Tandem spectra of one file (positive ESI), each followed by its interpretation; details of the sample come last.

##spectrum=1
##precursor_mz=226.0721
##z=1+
95.049, int 36 "C6H7O+"
107.036, int 31
110.035, int 22
110.060, int 80 "C6H8NO+"
122.060, int 12 "C7H8NO+"
123.043, int 15 "C7H7O2+"
134.023, int 7 "C7H4NO2+ (loss of C3H8O3)"
136.038, int 13
137.048, int 38
138.055, int 21 "C7H8NO2+ (loss of C3H4O3)"
151.027, int 52
165.040, int 9
166.015, int 13 "C7H4NO4+ (loss of C3H8O)"
166.050, int 100 "C8H8NO3+ (loss of C2H4O2)"
167.052, int 14
180.030, int 9 "C8H6NO4+ (loss of C2H6O)"
181.037, int 17
196.061, int 29 "C9H10NO4+ (loss of CH2O)"
Interpretation: C10H12NO5+; most likely C10H11NO5 as [M+H]+. No structure assigned. Estimated probability 0.93. Retention time: 3.2 min.

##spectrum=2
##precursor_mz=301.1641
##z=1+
91.055, int 11 "C7H7+"
92.058, int 6
93.071, int 7 "C7H9+"
105.069, int 5 "C8H9+"
107.086, int 80 "C8H11+"
108.089, int 11
109.103, int 5
117.070, int 15 "C9H9+"
121.065, int 7 "C8H9O+"
135.081, int 100 "C9H11O+"
136.082, int 22
139.110, int 6
153.096, int 5
163.076, int 43 "C10H11O2+"
164.079, int 9
177.092, int 7
181.123, int 12 "C11H17O2+"
209.116, int 14 "C12H17O3+ (loss of C3H8O3)"
Interpretation: C15H25O6+; most likely C15H24O6 as [M+H]+. No structure assigned. Estimated probability 0.95. Retention time: 5.7 min.

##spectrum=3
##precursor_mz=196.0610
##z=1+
95.050, int 22 "C6H7O+"
107.037, int 19
122.060, int 27 "C7H8NO+ (loss of C2H2O3)"
123.044, int 5 "C7H7O2+ (loss of C2H3NO2)"
123.066, int 4
135.032, int 55
136.034, int 5
150.056, int 100 "C8H8NO2+ (loss of CH2O2)"
151.059, int 8
178.050, int 19 "C9H8NO3+ (loss of H2O)"
179.052, int 5
Interpretation: C9H10NO4+; most likely C9H9NO4 as [M+H]+. No structure assigned. Estimated probability 0.96. Retention time: 2.7 min.
Candidates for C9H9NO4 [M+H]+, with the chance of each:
  2-Hydroxy-7-methoxy-2H-1,4-benzoxazin-3(4H)-one, COc1ccc2c(c1)OC(O)C(=O)N2 29%
  something else 71%

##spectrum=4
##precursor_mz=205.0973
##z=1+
90.049, int 12
91.057, int 12
115.053, int 30
116.057, int 14
117.058, int 17
118.065, int 100 "C8H8N+ (loss of C3H5NO2)"
130.063, int 21
132.079, int 27
142.065, int 35 "C10H8N+ (loss of CH5NO2)"
143.074, int 67
144.081, int 52 "C10H10N+ (loss of CH3NO2)"
145.086, int 17
146.060, int 35 "C9H8NO+ (loss of C2H5NO)"
154.969, int 13
155.057, int 12
159.091, int 13 "C10H11N2+ (loss of CH2O2)"
170.060, int 20 "C11H8NO+ (loss of H2O + NH3)"
176.931, int 15
Interpretation: C11H12N2O2, [M+H]+: Tryptophan or an isomer (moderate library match). NC(Cc1c[nH]c2ccccc12)C(=O)O. Class: Indoles and derivatives. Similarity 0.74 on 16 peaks. Retention time: 1.1 min.

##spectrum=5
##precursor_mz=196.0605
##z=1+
91.053, int 26 "C7H7+"
95.035, int 43
95.050, int 38 "C6H7O+"
107.039, int 28
110.035, int 52
110.061, int 37 "C6H8NO+ (loss of C3H2O3)"
122.058, int 23
125.059, int 21 "C7H9O2+ (loss of C2HNO2)"
135.032, int 40
136.040, int 32 "C7H6NO2+ (loss of C2H4O2)"
137.046, int 36
150.056, int 100 "C8H8NO2+ (loss of CH2O2)"
151.026, int 27
162.988, int 37
165.038, int 29
166.050, int 26 "C8H8NO3+ (loss of CH2O)"
179.997, int 23
180.028, int 25
Interpretation: Ion formula C9H10NO4+; adduct and structure open. Estimated probability 0.99. Retention time: 2.8 min.

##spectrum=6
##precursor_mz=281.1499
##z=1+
85.034, int 5
106.076, int 6
107.049, int 15 "C7H7O+"
118.088, int 8 "C5H12NO2+"
120.087, int 5
131.051, int 7
133.066, int 11 "C9H9O+"
134.061, int 100 "C8H8NO+"
135.064, int 7
147.043, int 24 "C9H7O2+"
148.076, int 13 "C9H10NO+"
149.022, int 5
149.091, int 6
176.069, int 22 "C10H10NO2+"
180.009, int 8
235.145, int 88 "C13H19N2O2+ (loss of CH2O2)"
236.148, int 13
281.150, int 86 "precursor"
Interpretation: Best ion formula, uncertain: C14H21N2O4+. Class: Carboxylic acids and derivatives. Estimated probability 0.90. Retention time: 0.7 min.
Candidates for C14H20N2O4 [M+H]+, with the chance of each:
  CCC(C)C(N=Cc1c(CO)cnc(C)c1O)C(=O)O 16%
  Val-Tyr, CC(C)C(N)C(=O)NC(Cc1ccc(O)cc1)C(=O)O 3%
  something else 81%

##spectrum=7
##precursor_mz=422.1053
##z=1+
120.088, int 18
121.031, int 11
159.001, int 11
165.026, int 14
175.061, int 30 "C7H11O5+"
179.084, int 11
199.044, int 10 "C5H11O8+"
245.052, int 12 "C6H13O10+"
256.057, int 13 "C12H11NNaO4+"
275.003, int 11
314.032, int 11
336.102, int 44
355.192, int 17
360.115, int 12
378.115, int 46 "C16H21NNaO8+ (loss of CO2)"
379.117, int 12
416.854, int 11
422.104, int 100 "precursor"
Interpretation: C17H21NNaO10+; most likely C17H21NO10 as [M+Na]+. No structure assigned. This ion alone may not settle the call. Estimated probability 0.91. Retention time: 2.6 min.

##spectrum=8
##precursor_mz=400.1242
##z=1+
79.055, int 19 "C6H7+"
81.070, int 19 "C6H9+"
85.029, int 19 "C4H5O2+"
99.042, int 19
103.039, int 20 "C4H7O3+"
107.047, int 29
109.029, int 55 "C6H5O2+"
112.040, int 22 "C5H6NO2+"
127.039, int 32 "C6H7O3+"
133.972, int 21 "C2NO6+"
152.072, int 81
164.071, int 39 "C9H10NO2+"
166.085, int 76 "C9H12NO2+"
189.040, int 26 "C7H9O6+"
194.083, int 100 "C10H12NO3+"
218.083, int 56
232.094, int 31
260.091, int 86 "C14H14NO4+"
Interpretation: C17H22NO10+; most likely C17H21NO10 as [M+H]+. No structure assigned. Estimated probability 0.93. Retention time: 2.7 min.
Candidates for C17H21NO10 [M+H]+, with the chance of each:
  O=C(O)CC(=O)OCC1OC(N2C(=O)C3CC=CCC3C2=O)C(O)C(O)C1O (in silico) 14%
  something else 86%

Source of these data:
Organism or sample type: Bacillus subtilis with Zea mays
Instrument: maXis
Preparation in this study: Rhizosphere extracted with 80% methanol; maXis QTOF, C18 column, positive mode, 5 µL injection.
Material: maize rhizosphere
Treatment: Bacillus subtilis inoculation
Method: C18 column, positive mode, maXis
Extract: 80% methanol
Title: 2015 10 05 BacilliInteractions
Tags: Bacillus Interaction Rhizosphere, Maize
Accession: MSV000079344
